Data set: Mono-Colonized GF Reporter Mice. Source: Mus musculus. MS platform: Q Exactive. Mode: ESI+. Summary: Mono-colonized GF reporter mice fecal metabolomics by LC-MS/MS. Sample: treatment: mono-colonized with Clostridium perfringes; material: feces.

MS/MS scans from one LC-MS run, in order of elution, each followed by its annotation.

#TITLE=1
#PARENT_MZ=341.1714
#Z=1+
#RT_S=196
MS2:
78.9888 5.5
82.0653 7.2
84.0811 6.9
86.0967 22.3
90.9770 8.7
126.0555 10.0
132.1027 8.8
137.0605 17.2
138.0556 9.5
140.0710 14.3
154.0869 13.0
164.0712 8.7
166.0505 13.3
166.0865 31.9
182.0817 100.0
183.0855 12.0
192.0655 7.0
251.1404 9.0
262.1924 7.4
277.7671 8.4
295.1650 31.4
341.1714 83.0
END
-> Ion formula C16H25N2O6+; adduct and structure open. Class: Carboxylic acids and derivatives.
Assigned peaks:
82.0653 C5H8N+
84.0811 C5H10N+
86.0967 C5H12N+
126.0555 C6H8NO2+
132.1027 C6H14NO2+
137.0605 C8H9O2+
138.0556 C7H8NO2+
140.0710 C7H10NO2+
154.0869 C8H12NO2+
164.0712 C9H10NO2+
166.0505 C8H8NO3+
166.0865 C9H12NO2+
182.0817 C9H12NO3+
192.0655 C10H10NO3+
251.1404 C13H19N2O3+ (loss of C3H6O3)
295.1650 C15H23N2O4+ (loss of CH2O2)
341.1714 precursor

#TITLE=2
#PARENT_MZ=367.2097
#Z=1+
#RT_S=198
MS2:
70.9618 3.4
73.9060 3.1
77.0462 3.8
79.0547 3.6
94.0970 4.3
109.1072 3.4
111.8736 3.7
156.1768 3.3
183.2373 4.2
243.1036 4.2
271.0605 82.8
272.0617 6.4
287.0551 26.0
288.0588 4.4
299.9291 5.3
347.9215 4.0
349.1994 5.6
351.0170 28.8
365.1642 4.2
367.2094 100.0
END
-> Unassigned.

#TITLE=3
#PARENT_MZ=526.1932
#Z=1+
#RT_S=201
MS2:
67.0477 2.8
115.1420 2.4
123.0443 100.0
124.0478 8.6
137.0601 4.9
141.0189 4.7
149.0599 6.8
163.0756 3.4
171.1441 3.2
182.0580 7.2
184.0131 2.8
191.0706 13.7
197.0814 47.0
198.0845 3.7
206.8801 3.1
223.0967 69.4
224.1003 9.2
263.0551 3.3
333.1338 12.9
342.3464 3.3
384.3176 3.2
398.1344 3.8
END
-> Likely formula C24H28O12 ([M+NH4]+, ion C24H32NO12+). Class: Isoflavonoids.
Assigned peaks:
123.0443 C7H7O2+
137.0601 C8H9O2+
141.0189 C6H5O4+
149.0599 C9H9O2+
191.0706 C11H11O3+
197.0814 C10H13O4+
223.0967 C12H15O4+
333.1338 C18H21O6+

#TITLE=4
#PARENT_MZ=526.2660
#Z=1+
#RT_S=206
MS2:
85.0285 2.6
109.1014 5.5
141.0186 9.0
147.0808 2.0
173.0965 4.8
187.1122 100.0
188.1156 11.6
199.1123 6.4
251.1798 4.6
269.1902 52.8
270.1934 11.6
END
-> Not annotated.

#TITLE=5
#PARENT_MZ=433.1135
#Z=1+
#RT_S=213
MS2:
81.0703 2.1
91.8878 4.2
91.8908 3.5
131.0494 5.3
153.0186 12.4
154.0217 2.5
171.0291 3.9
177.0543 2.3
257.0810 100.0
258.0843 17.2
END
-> Ion formula C21H21O10+; adduct and structure open. Class: Flavonoids.
Assigned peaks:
131.0494 C9H7O+
153.0186 C7H5O4+
257.0810 C15H13O4+

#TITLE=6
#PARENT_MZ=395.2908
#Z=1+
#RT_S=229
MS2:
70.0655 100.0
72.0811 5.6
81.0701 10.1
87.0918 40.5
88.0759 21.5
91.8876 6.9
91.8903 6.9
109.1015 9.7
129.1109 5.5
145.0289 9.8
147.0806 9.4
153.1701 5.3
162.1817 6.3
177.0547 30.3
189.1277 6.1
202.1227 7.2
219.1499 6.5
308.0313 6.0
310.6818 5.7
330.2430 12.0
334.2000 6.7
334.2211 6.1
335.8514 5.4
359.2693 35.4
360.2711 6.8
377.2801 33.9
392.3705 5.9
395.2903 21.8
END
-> Ion formula C22H39N2O4+; adduct and structure open.
Assigned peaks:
70.0655 C4H8N+
72.0811 C4H10N+
81.0701 C6H9+
87.0918 C4H11N2+
88.0759 C4H10NO+
109.1015 C8H13+
145.0289 C9H5O2+
147.0806 C10H11O+
177.0547 C10H9O3+
189.1277 C13H17O+
202.1227 C13H16NO+
219.1499 C13H19N2O+
330.2430 C21H32NO2+ (loss of CH7NO2)
359.2693 C22H35N2O2+ (loss of 2 H2O)
377.2801 C22H37N2O3+ (loss of H2O)
395.2903 precursor

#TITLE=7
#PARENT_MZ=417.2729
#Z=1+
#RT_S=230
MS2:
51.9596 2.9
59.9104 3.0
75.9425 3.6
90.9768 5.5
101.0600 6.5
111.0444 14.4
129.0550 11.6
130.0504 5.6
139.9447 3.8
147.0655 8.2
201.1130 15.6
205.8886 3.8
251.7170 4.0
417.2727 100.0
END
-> Ion formula C22H38N2NaO4+; adduct and structure open. This ion alone may not settle the call.
Assigned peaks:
101.0600 C5H9O2+
111.0444 C6H7O2+
129.0550 C6H9O3+
130.0504 C5H8NO3+
147.0655 C6H11O4+
201.1130 C10H17O4+
417.2727 precursor

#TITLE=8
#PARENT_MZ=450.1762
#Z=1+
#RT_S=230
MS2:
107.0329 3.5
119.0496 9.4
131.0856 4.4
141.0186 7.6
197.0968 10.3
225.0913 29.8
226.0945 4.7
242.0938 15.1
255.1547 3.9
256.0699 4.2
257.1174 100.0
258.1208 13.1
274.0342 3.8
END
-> Likely formula C22H24O9 ([M+NH4]+, ion C22H28NO9+).
Assigned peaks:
119.0496 C8H7O+
131.0856 C10H11+
141.0186 C6H5O4+
197.0968 C14H13O+
225.0913 C15H13O2+
242.0938 C15H14O3+•
257.1174 C16H17O3+

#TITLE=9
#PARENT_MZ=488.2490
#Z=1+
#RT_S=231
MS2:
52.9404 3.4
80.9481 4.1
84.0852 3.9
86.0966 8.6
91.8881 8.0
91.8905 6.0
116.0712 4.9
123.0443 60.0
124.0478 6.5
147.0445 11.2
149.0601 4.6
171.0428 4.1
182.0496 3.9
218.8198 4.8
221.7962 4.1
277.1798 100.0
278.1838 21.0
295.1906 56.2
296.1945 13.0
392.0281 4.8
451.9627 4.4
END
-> Likely formula C23H34O10 ([M+NH4]+, ion C23H38NO10+).
Assigned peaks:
123.0443 C7H7O2+
147.0445 C9H7O2+
149.0601 C9H9O2+
277.1798 C17H25O3+
295.1906 C17H27O4+

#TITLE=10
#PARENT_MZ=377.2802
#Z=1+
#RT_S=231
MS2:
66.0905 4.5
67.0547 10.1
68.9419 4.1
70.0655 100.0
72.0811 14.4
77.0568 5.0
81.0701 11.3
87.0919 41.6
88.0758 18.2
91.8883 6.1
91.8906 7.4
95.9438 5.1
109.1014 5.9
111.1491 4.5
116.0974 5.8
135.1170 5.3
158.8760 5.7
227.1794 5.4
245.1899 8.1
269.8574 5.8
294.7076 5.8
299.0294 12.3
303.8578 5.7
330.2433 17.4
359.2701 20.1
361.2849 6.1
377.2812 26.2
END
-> Ion formula C22H37N2O3+; adduct and structure open.
Assigned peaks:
67.0547 C5H7+
70.0655 C4H8N+
72.0811 C4H10N+
81.0701 C6H9+
87.0919 C4H11N2+
88.0758 C4H10NO+
109.1014 C8H13+
135.1170 C10H15+
227.1794 C17H23+
245.1899 C17H25O+
330.2433 C21H32NO2+ (loss of CH5NO)
359.2701 C22H35N2O2+ (loss of H2O)
377.2812 precursor

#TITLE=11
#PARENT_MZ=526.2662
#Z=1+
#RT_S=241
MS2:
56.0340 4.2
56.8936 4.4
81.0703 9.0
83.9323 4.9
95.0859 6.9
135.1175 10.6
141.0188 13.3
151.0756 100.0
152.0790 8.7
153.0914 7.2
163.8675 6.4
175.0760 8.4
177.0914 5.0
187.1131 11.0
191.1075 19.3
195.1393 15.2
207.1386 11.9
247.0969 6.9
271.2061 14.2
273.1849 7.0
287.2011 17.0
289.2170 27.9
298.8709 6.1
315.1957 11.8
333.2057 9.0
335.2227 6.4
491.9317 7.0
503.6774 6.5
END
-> Likely formula C26H36O10 ([M+NH4]+, ion C26H40NO10+).
Assigned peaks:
81.0703 C6H9+
95.0859 C7H11+
135.1175 C10H15+
141.0188 C6H5O4+
151.0756 C9H11O2+
153.0914 C9H13O2+
175.0760 C11H11O2+
177.0914 C11H13O2+
187.1131 C13H15O+
191.1075 C12H15O2+
195.1393 C12H19O2+
207.1386 C13H19O2+
247.0969 C14H15O4+
271.2061 C19H27O+
273.1849 C18H25O2+
287.2011 C19H27O2+
289.2170 C19H29O2+
315.1957 C20H27O3+
333.2057 C20H29O4+
335.2227 C20H31O4+

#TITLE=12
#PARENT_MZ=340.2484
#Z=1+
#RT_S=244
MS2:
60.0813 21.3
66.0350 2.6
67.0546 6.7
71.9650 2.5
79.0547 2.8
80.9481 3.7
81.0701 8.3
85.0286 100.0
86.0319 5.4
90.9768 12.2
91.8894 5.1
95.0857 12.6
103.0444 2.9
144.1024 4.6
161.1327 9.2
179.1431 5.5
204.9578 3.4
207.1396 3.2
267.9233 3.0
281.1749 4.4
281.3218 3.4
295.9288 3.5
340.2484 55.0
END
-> Fragments are those of a acylcarnitine. Mass fits CAR 12:2, C19H33NO4, as [M+H]+.
Assigned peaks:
60.0813 C3H10N+
67.0546 C5H7+
81.0701 C6H9+
85.0286 C4H5O2+
95.0857 C7H11+
144.1024 C7H14NO2+
161.1327 C12H17+
179.1431 C12H19O+
281.1749 C16H25O4+ (loss of C3H9N)
340.2484 precursor

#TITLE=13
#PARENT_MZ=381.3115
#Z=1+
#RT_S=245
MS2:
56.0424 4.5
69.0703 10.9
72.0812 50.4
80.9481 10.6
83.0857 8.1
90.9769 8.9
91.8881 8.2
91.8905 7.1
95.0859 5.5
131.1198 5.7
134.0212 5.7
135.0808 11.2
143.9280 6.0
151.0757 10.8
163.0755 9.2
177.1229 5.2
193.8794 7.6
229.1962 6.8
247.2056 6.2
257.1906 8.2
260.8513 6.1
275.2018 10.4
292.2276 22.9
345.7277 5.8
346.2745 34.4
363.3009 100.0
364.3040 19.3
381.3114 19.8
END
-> Likely formula C22H40N2O3 ([M+H]+, ion C22H41N2O3+).
Assigned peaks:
69.0703 C5H9+
72.0812 C4H10N+
83.0857 C6H11+
95.0859 C7H11+
135.0808 C9H11O+
151.0757 C9H11O2+
163.0755 C10H11O2+
177.1229 C7H17N2O3+
247.2056 C17H27O+
292.2276 C18H30NO2+ (loss of C4H11NO)
346.2745 C22H36NO2+ (loss of H2O + NH3)
363.3009 C22H39N2O2+ (loss of H2O)
381.3114 precursor

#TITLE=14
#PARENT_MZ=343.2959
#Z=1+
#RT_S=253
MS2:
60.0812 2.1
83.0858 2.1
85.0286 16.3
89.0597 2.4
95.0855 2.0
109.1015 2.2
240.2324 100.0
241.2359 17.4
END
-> Ion formula C19H39N2O3+; adduct and structure open. Class: Carboxylic acids and derivatives.
Assigned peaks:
85.0286 C4H5O2+
240.2324 C15H30NO+

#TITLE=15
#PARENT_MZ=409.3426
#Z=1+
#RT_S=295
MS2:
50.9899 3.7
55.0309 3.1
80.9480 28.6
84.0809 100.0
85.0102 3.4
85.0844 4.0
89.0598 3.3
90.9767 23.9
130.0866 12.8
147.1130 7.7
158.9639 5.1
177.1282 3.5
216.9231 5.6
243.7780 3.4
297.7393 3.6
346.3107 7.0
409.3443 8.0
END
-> [M+H]+ of FA 18:2 amide of lysine, C24H44N2O3.
Assigned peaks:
84.0809 C5H10N+
130.0866 C6H12NO2+
147.1130 C6H15N2O2+
346.3107 C23H40NO+ (loss of CH5NO2)
409.3443 precursor

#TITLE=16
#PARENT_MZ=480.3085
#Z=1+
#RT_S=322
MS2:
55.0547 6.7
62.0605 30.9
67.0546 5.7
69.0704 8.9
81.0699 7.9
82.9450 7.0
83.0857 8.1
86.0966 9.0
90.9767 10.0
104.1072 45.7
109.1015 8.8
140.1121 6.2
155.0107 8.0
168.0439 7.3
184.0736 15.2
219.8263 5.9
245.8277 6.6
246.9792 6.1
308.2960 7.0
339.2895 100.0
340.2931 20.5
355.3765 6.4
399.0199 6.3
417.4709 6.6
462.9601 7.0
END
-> Ion formula C23H47NO7P+; adduct and structure open. Class: Glycerophospholipids.
Assigned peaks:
55.0547 C4H7+
62.0605 C2H8NO+
67.0546 C5H7+
69.0704 C5H9+
81.0699 C6H9+
83.0857 C6H11+
86.0966 C5H12N+
104.1072 C5H14NO+
109.1015 C8H13+
155.0107 C3H8O5P+
168.0439 C11H6NO+
184.0736 C5H15NO4P+
308.2960 C20H38NO+
339.2895 C21H39O3+

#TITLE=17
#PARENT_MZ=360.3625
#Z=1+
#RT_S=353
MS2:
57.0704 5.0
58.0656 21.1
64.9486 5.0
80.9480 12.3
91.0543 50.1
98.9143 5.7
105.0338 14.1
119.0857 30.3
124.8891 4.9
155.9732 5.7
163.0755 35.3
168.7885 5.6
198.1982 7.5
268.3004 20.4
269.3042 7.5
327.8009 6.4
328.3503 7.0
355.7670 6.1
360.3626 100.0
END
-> [M]+ of C25H46N: Cetalkonium, CCCCCCCCCCCCCCCC[N+](C)(C)Cc1ccccc1, or an isomer much like it. Class: Benzene and substituted derivatives.
Ranked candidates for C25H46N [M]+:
0.93 Cetalkonium, CCCCCCCCCCCCCCCC[N+](C)(C)Cc1ccccc1
0.07 other
Assigned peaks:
57.0704 C4H9+
58.0656 C3H8N+
91.0543 C7H7+
119.0857 C9H11+
268.3004 C18H38N+ (loss of C7H8)
360.3626 precursor

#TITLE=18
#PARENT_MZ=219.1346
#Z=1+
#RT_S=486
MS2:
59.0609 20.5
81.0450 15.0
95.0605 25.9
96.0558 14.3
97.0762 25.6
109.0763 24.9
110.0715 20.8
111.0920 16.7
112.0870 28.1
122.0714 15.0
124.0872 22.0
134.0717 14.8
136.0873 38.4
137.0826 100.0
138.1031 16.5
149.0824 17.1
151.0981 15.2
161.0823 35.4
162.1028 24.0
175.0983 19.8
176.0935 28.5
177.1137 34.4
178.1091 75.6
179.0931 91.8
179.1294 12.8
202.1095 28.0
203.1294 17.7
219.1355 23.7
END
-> Ion formula C10H15N6+; adduct and structure open.
Assigned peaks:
59.0609 C2H7N2+
81.0450 C4H5N2+
95.0605 C5H7N2+
96.0558 C4H6N3+
97.0762 C5H9N2+
109.0763 C6H9N2+
110.0715 C5H8N3+
111.0920 C6H11N2+
112.0870 C5H10N3+
122.0714 C6H8N3+ (loss of C4H7N3)
124.0872 C6H10N3+ (loss of C4H5N3)
134.0717 C7H8N3+ (loss of C3H7N3)
136.0873 C7H10N3+ (loss of C3H5N3)
137.0826 C6H9N4+ (loss of C4H6N2)
138.1031 C7H12N3+ (loss of C3H3N3)
149.0824 C7H9N4+ (loss of C3H6N2)
151.0981 C7H11N4+ (loss of C3H4N2)
161.0823 C8H9N4+ (loss of C2H6N2)
162.1028 C9H12N3+ (loss of CH3N3)
175.0983 C9H11N4+ (loss of CH4N2)
176.0935 C8H10N5+ (loss of C2H5N)
178.1091 C8H12N5+ (loss of C2H3N)
179.1294 C9H15N4+ (loss of CN2)
202.1095 C10H12N5+ (loss of NH3)
219.1355 precursor

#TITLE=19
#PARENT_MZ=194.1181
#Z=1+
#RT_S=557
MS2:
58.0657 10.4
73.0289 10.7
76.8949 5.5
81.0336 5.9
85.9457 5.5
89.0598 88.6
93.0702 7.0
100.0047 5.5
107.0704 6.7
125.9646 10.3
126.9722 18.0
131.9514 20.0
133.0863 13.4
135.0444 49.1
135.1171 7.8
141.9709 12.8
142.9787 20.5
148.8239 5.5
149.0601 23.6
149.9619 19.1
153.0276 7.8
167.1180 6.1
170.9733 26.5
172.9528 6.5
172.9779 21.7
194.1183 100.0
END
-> Ion formula C11H16NO2+; adduct and structure open.
Assigned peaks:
58.0657 C3H8N+
73.0289 C3H5O2+
81.0336 C5H5O+
93.0702 C7H9+
135.0444 C8H7O2+ (loss of C3H9N)
135.1171 C10H15+ (loss of CHNO2)
149.0601 C9H9O2+ (loss of C2H7N)
194.1183 precursor
